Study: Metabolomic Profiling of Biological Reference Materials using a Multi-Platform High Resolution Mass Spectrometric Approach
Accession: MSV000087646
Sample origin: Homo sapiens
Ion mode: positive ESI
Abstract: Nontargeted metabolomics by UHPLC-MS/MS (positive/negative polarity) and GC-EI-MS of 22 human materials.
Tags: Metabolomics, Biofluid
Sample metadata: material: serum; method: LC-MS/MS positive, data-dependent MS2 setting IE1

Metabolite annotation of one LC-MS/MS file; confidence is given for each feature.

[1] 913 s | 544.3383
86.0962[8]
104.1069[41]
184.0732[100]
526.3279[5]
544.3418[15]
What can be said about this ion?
[M+H]+ of LPC 20:4, C28H50NO7P (rule-based lipid annotation).
Assigned peaks: 86.0962: C5H12N+; 104.1069: C5H14NO+; 184.0732: C5H15NO4P+; 526.3279: C28H49NO6P+; 544.3418: precursor

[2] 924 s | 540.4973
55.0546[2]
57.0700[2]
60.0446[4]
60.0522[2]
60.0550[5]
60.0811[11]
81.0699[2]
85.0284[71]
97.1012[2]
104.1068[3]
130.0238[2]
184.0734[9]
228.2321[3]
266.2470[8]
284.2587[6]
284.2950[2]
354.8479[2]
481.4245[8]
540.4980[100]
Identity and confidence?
Lipid: CAR 26:0 (C33H65NO4, [M+H]+).
Assigned peaks: 60.0446: C2H6NO+; 60.0811: C3H10N+; 85.0284: C4H5O2+; 228.2321: C14H30NO+; 266.2470: C17H32NO+; 284.2587: C17H34NO2+; 481.4245: C30H57O4+; 540.4980: precursor

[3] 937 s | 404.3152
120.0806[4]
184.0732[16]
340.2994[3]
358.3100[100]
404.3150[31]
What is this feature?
Formula C25H41NO3 ([M+H]+), rings plus double bonds: 6. No structure assigned.
Assigned peaks: 120.0806: C8H10N+; 358.3100: C24H40NO+; 404.3150: precursor

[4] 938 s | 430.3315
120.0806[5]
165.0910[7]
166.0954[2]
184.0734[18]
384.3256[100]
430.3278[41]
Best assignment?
C27H44NO3+; most likely C27H43NO3 as [M+H]+. No structure assigned. (p = 0.91).
Assigned peaks: 120.0806: C8H10N+; 165.0910: C10H13O2+; 384.3256: C26H42NO+; 430.3278: precursor

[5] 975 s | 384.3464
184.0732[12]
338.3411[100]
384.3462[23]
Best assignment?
Composition C23H46NO3+; not identified further. (p = 0.97).
Assigned peaks: 338.3411: C22H44NO+; 384.3462: precursor

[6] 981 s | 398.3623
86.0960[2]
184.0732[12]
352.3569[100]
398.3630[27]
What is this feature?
C24H48NO3+; most likely C24H47NO3 as [M+H]+. No structure assigned. (p = 0.97).
Assigned peaks: 352.3569: C23H46NO+; 398.3630: precursor
Ranked candidates for C24H47NO3 [M+H]+: 0.17 3-methyl-2-(octadecanoylamino)pentanoic acid, CCCCCCCCCCCCCCCCCC(=O)NC(C(=O)O)C(C)CC; 0.04 4-methyl-2-(octadecanoylamino)pentanoic acid, CCCCCCCCCCCCCCCCCC(=O)NC(CC(C)C)C(=O)O; 0.79 other

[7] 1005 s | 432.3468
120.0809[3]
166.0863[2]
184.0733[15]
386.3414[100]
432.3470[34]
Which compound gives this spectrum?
Composition C27H46NO3+; not identified further. (p = 0.99).
Assigned peaks: 386.3414: C26H44NO+; 432.3470: precursor

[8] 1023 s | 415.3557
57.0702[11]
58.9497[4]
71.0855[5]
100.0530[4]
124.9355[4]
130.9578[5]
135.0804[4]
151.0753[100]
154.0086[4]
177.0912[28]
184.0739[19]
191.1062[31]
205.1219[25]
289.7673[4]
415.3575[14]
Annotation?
Composition C28H47O2+; not identified further. (p = 0.99).
Assigned peaks: 57.0702: C4H9+; 71.0855: C5H11+; 135.0804: C9H11O+; 151.0753: C9H11O2+; 177.0912: C11H13O2+; 191.1062: C12H15O2+; 205.1219: C13H17O2+; 415.3575: precursor
Ranked candidates for C28H46O2 [M+H]+: 0.10 CC(C)=CCCC(C)CCCC(C)CCCC1(C)CCc2cc(O)c(C)c(C)c2O1; 0.07 CC(C)=CCCC(C)CCCC(C)CCCC1(C)CCc2c(C)c(O)cc(C)c2O1; 0.83 other
